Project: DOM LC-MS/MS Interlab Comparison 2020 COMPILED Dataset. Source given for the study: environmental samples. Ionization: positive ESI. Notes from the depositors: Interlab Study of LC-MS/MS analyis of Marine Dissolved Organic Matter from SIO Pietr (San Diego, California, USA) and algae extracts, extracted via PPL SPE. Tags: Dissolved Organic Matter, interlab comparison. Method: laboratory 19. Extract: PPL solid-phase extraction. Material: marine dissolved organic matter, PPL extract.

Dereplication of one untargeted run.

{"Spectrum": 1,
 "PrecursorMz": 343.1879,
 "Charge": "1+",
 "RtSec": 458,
 "peak_list": {"55.0543": [37, "C4H7+"], "57.0699": [100, "C4H9+"], "83.0855": [36, "C6H11+"], "98.9841": [51, "H4O4P+"], "101.0961": [45, "C6H13O+"], "124.9998": [17, "C2H6O4P+"], "143.0104": [55, "C2H8O5P+"], "199.0730": [17, "C6H16O5P+"], "202.0777": 26, "243.0992": [60, "C8H20O6P+"]}}
ID: Ion C14H32O7P+, likely [M+H]+ of C14H31O7P; structure open. Likely class: Organic phosphoric acids and derivatives.
Structure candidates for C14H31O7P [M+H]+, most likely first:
- bis(2-butoxyethyl) 2-hydroxyethyl phosphate, CCCCOCCOP(=O)(OCCO)OCCOCCCC (0.30)
- CCCCOCCOCCOP(=O)(O)OCCOCCCC (in silico) (0.11)
- not listed (0.59)

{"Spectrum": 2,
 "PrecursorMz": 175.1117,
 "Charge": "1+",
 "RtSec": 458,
 "peak_list": {"91.0542": [15, "C7H7+"], "93.0699": [11, "C7H9+"], "105.0335": [18, "C7H5O+"], "105.0698": [18, "C8H9+"], "119.0855": [40, "C9H11+"], "133.1012": [37, "C10H13+"], "147.0805": [54, "C10H11O+"], "147.1168": [26, "C11H15+"], "157.1012": [13, "C12H13+"], "175.1118": [100, "C12H15O+ (precursor)"]}}
ID: Composition C12H15O+; not identified further.

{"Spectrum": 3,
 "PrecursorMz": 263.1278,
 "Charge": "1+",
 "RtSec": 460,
 "peak_list": {"123.0804": 21, "161.0961": [15, "C11H13O+"], "175.1118": [16, "C12H15O+"], "189.0910": [19, "C12H13O2+"], "202.0777": 22, "203.1067": [100, "C13H15O2+"], "203.1430": 18, "245.1173": [17, "C15H17O3+"], "245.1536": 28, "263.1272": [87, "C15H19O4+ (precursor)"]}}
ID: Composition C15H19O4+; not identified further.

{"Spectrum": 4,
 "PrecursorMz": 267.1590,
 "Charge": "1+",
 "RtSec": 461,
 "peak_list": {"109.0648": [39, "C7H9O+"], "119.0855": [45, "C9H11+"], "121.1011": 38, "123.0804": 100, "165.0910": [53, "C10H13O2+"], "169.0860": [42, "C9H13O3+"], "202.0777": 39, "207.1016": [35, "C12H15O3+"], "249.1485": [52, "C15H21O3+"], "267.1589": [61, "C15H23O4+ (precursor)"]}}
ID: Composition C15H23O4+; not identified further.

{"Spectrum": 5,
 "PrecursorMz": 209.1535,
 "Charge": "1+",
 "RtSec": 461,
 "peak_list": {"93.0699": [46, "C7H9+"], "107.0855": [73, "C8H11+"], "121.1011": 53, "133.1012": [69, "C10H13+"], "135.1168": [43, "C10H15+"], "149.0961": [81, "C10H13O+"], "149.1325": [47, "C11H17+"], "173.1325": [52, "C13H17+"], "191.1430": [51, "C13H19O+"], "209.1536": [100, "C13H21O2+ (precursor)"]}}
ID: Composition C13H21O2+; not identified further.
